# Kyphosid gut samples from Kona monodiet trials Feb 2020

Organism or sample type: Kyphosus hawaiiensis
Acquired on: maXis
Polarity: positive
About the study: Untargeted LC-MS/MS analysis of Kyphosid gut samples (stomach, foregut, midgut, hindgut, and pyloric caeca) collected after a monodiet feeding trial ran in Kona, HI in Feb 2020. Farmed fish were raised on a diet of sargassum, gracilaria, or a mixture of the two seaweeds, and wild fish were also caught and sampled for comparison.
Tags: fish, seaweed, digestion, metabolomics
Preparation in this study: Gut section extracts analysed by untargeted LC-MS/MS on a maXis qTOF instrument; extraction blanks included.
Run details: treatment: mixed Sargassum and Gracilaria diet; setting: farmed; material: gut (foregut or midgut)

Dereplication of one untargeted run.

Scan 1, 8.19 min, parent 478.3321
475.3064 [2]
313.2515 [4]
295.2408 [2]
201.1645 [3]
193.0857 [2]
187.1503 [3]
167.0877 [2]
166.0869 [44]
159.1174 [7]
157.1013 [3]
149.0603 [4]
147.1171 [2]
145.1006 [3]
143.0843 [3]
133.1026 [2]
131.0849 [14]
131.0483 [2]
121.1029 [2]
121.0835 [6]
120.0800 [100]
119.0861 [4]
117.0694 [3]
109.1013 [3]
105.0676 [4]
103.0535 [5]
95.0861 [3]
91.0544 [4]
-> C31H43NO3, seen as [M+H]+: FA 22:5 amide of phenylalanine. Double-bond position and branching are not determined. (N-acyl amide).
Peak formulas, by exact mass: 313.2515 C22H33O+ | 295.2408 C22H31+ | 201.1645 C15H21+ | 166.0869 C9H12NO2+ | 159.1174 C12H15+ | 157.1013 C12H13+ | 149.0603 C9H9O2+ | 147.1171 C11H15+ | 145.1006 C11H13+ | 131.0849 C10H11+ | 131.0483 C9H7O+ | 120.0800 C8H10N+ | 119.0861 C9H11+ | 117.0694 C9H9+ | 109.1013 C8H13+ | 103.0535 C8H7+ | 95.0861 C7H11+ | 91.0544 C7H7+

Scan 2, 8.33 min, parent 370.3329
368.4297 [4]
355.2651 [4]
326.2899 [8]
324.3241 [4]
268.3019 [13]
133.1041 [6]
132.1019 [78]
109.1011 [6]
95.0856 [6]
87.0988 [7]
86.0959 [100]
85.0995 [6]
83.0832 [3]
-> Ion C22H44NO3+, likely [M+H]+ of C22H43NO3; structure open. Likely class: Carboxylic acids and derivatives. Estimated probability 0.97.
Peak formulas, by exact mass: 132.1019 C6H14NO2+ | 109.1011 C8H13+ | 95.0856 C7H11+ | 86.0959 C5H12N+
Possible structures for C22H43NO3 [M+H]+ (probability): 0.30 Leu-C16:0, CCCCCCCCCCCCCCCC(=O)NC(CC(C)C)C(=O)O | 0.09 N-Palmitoyl isoleucine, CCCCCCCCCCCCCCCC(=O)NC(C(=O)O)C(C)CC | 0.61 something else

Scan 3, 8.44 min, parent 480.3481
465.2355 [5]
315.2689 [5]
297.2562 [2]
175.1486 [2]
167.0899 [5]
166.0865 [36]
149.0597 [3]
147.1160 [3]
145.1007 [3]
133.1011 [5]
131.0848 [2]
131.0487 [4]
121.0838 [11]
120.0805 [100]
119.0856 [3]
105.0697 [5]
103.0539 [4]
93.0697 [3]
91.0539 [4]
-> Ion C31H46NO3+, likely [M+H]+ of C31H45NO3; structure open. Likely class: Carboxylic acids and derivatives. Estimated probability 0.99.
Peak formulas, by exact mass: 315.2689 C22H35O+ | 166.0865 C9H12NO2+ | 133.1011 C10H13+ | 120.0805 C8H10N+ | 105.0697 C8H9+ | 103.0539 C8H7+

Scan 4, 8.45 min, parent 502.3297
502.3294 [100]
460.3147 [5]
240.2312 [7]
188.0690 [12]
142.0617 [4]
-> Ion C31H45NNaO3+, likely [M+Na]+ of C31H45NO3; structure open. Likely class: Carboxylic acids and derivatives. This ion alone may not settle the call. Estimated probability 0.93.
Peak formulas, by exact mass: 502.3294 C31H45NNaO3+ precursor | 240.2312 C15H30NO+ | 188.0690 C9H11NNaO2+ | 142.0617 C8H9NNa+

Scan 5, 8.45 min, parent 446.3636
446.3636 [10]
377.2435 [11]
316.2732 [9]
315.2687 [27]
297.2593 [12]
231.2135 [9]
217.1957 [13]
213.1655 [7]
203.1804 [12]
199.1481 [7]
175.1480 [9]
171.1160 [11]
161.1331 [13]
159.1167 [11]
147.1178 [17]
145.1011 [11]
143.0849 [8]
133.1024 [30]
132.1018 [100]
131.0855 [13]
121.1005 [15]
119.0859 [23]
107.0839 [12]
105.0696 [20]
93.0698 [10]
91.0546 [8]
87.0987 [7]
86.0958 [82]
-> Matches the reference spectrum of FA 22:4 amide of leucine: C28H47NO3, ion [M+H]+. Double-bond position and branching are not determined. Class: N-acyl amide.
Peak formulas, by exact mass: 446.3636 C28H48NO3+ precursor | 315.2687 C22H35O+ | 217.1957 C16H25+ | 199.1481 C15H19+ | 175.1480 C13H19+ | 171.1160 C13H15+ | 161.1331 C12H17+ | 159.1167 C12H15+ | 145.1011 C11H13+ | 143.0849 C11H11+ | 132.1018 C6H14NO2+ | 131.0855 C10H11+ | 121.1005 C9H13+ | 119.0859 C9H11+ | 105.0696 C8H9+ | 93.0698 C7H9+ | 91.0546 C7H7+ | 86.0958 C5H12N+

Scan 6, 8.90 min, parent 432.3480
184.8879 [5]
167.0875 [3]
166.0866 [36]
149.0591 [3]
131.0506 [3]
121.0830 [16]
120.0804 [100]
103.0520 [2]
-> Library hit: C(CCCC)CCCCCCCCCCCCC(=O)NC(Cc1ccccc1)C(=O)O; C27H45NO3; [M+H]+. Chain, branch and double-bond positions are not determined.
Peak formulas, by exact mass: 166.0866 C9H12NO2+ | 149.0591 C9H9O2+ | 120.0804 C8H10N+

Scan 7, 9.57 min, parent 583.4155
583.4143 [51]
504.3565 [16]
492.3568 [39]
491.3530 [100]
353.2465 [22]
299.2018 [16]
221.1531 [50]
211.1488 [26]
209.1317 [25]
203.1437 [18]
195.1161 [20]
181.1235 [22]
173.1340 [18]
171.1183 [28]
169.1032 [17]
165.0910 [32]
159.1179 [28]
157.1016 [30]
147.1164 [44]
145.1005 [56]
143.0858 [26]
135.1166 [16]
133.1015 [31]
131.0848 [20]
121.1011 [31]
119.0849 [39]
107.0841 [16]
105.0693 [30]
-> Ion C40H55O3+, likely [M+H]+ of C40H54O3; structure open. Likely class: Prenol lipids. Estimated probability 0.93.
Peak formulas, by exact mass: 583.4143 C40H55O3+ precursor | 491.3530 C33H47O3+ | 353.2465 C24H33O2+ | 299.2018 C20H27O2+ | 221.1531 C14H21O2+ | 211.1488 C16H19+ | 209.1317 C16H17+ | 203.1437 C14H19O+ | 195.1161 C15H15+ | 165.0910 C10H13O2+ | 157.1016 C12H13+ | 147.1164 C11H15+ | 145.1005 C11H13+ | 143.0858 C11H11+ | 135.1166 C10H15+ | 133.1015 C10H13+ | 131.0848 C10H11+ | 121.1011 C9H13+ | 119.0849 C9H11+ | 105.0693 C8H9+
Possible structures for C40H54O3 [M+H]+ (probability): 0.14 Cyclodiadinoxanthin, CC(C#CC1=C(C)CC(O)CC1(C)C)=CC=CC(C)=CC=CC=C(C)C=CC=C(C)C=CC12OC(CC1(C)C)CC2(C)O | 0.10 7,8-Didehydrodeepoxysalmoxanthin/ Gobiusxanthin, CC(C#CC1=C(C)CC(O)CC1(C)C)=CC=CC(C)=CC=CC=C(C)C=CC=C(C)C=CC1(O)C(C)=CC(O)CC1(C)C | 0.06 fritschiellaxanthin, CC(C=CC=C(C)C=CC1=C(C)C(=O)C(O)CC1(C)C)=CC=CC=C(C)C=CC=C(C)C=CC1C(C)=CC(O)CC1(C)C | 0.70 something else

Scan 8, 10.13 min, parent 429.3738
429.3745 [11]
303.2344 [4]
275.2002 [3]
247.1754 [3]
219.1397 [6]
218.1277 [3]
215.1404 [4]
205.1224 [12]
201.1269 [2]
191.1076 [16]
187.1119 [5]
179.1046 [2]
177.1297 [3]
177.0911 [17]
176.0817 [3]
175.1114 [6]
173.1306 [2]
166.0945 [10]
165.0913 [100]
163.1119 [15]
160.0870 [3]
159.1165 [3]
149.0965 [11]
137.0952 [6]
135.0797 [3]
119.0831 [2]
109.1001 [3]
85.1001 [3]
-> Ion formula C29H49O2+; adduct and structure open. Likely class: Prenol lipids. Estimated probability 0.98.
Peak formulas, by exact mass: 429.3745 C29H49O2+ precursor | 205.1224 C13H17O2+ | 191.1076 C12H15O2+ | 187.1119 C13H15O+ | 177.0911 C11H13O2+ | 175.1114 C12H15O+ | 165.0913 C10H13O2+ | 163.1119 C11H15O+ | 149.0965 C10H13O+ | 137.0952 C9H13O+
Possible structures for C29H48O2 [M+H]+ (probability): 0.26 Cc1c(C)c2c(c(C)c1O)CCC(C)(C=CCC(C)CCCC(C)CCCC(C)C)O2 | 0.74 something else

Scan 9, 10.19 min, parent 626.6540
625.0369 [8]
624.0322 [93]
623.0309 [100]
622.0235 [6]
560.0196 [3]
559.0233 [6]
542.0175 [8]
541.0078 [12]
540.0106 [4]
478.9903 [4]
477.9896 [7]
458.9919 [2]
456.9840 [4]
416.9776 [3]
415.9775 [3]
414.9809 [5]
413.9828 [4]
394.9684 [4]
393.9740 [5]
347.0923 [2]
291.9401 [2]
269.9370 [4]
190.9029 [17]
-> No confident match or formula.

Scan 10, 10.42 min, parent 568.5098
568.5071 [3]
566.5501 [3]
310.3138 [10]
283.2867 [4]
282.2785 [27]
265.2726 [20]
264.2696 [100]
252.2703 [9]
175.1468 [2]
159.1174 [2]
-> Ion formula C38H66NO2+; adduct and structure open. Likely class: Sphingolipids. Estimated probability 0.97.
Peak formulas, by exact mass: 568.5071 C38H66NO2+ precursor | 282.2785 C18H36NO+ | 264.2696 C18H34N+

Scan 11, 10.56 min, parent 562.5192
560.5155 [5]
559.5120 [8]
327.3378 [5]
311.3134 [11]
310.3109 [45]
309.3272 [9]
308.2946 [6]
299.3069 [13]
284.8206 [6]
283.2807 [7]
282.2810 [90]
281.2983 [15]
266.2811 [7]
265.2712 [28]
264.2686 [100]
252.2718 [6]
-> Level 3: Cer 18:1;O2/18:2 | C36H67NO3 | [M+H]+. Double-bond positions are not determined.
Peak formulas, by exact mass: 310.3109 C20H40NO+ | 308.2946 C20H38NO+ | 264.2686 C18H34N+

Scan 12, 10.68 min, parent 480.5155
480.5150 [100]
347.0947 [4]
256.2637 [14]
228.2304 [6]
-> Ion formula C32H66NO+; adduct and structure open. Estimated probability 0.96.
Peak formulas, by exact mass: 480.5150 C32H66NO+ precursor | 256.2637 C16H34NO+
Possible structures for C32H65NO [M+H]+ (probability): 0.33 N-hexadecylhexadecanamide, CCCCCCCCCCCCCCCCNC(=O)CCCCCCCCCCCCCCC | 0.08 N-octadecyltetradecanamide, CCCCCCCCCCCCCCCCCCNC(=O)CCCCCCCCCCCCC | 0.07 2-ethyl-N-hexadecyltetradecanamide, CCCCCCCCCCCCCCCCNC(=O)C(CC)CCCCCCCCCCCC | 0.52 something else

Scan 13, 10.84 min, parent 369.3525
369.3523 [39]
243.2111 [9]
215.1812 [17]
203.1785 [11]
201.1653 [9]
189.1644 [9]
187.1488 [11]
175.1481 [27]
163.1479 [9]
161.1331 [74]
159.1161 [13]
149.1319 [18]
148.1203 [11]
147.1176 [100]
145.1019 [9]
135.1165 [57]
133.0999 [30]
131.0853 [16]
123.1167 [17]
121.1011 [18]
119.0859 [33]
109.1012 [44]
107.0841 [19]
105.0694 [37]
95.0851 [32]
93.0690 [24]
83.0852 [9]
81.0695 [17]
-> Ion formula C27H45+; adduct and structure open. Likely class: Steroids and steroid derivatives. Estimated probability 1.00.
Peak formulas, by exact mass: 369.3523 C27H45+ precursor | 243.2111 C18H27+ | 203.1785 C15H23+ | 189.1644 C14H21+ | 187.1488 C14H19+ | 175.1481 C13H19+ | 163.1479 C12H19+ | 161.1331 C12H17+ | 159.1161 C12H15+ | 149.1319 C11H17+ | 147.1176 C11H15+ | 145.1019 C11H13+ | 135.1165 C10H15+ | 131.0853 C10H11+ | 123.1167 C9H15+ | 121.1011 C9H13+ | 119.0859 C9H11+ | 109.1012 C8H13+ | 105.0694 C8H9+ | 95.0851 C7H11+ | 93.0690 C7H9+ | 83.0852 C6H11+ | 81.0695 C6H9+

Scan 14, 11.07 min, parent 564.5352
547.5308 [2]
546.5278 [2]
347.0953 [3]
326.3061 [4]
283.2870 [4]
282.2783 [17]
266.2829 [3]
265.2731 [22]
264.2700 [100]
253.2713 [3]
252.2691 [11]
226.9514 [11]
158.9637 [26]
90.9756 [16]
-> Lipid: Cer 18:1;O2/18:1 (C36H69NO3, [M+H]+). Double-bond positions are not determined.
Peak formulas, by exact mass: 282.2783 C18H36NO+ | 252.2691 C17H34N+

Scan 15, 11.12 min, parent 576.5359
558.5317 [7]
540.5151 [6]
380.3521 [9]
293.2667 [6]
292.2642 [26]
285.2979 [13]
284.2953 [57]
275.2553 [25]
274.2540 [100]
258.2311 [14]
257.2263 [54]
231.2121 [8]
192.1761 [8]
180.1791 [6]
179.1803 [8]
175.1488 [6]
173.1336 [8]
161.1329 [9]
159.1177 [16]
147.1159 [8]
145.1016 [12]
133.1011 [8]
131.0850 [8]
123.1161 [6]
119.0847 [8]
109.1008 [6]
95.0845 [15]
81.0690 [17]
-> Ion C37H70NO3+, likely [M+H]+ of C37H69NO3; structure open. Likely class: Sphingolipids. Estimated probability 0.96.
Peak formulas, by exact mass: 540.5151 C37H66NO+ | 380.3521 C24H46NO2+ | 292.2642 C19H34NO+ | 284.2953 C18H38NO+ | 274.2540 C19H32N+ | 257.2263 C19H29+ | 179.1803 C13H23+ | 175.1488 C13H19+ | 161.1329 C12H17+ | 159.1177 C12H15+ | 147.1159 C11H15+ | 145.1016 C11H13+ | 133.1011 C10H13+ | 131.0850 C10H11+ | 123.1161 C9H15+ | 119.0847 C9H11+ | 109.1008 C8H13+ | 95.0845 C7H11+ | 81.0690 C6H9+
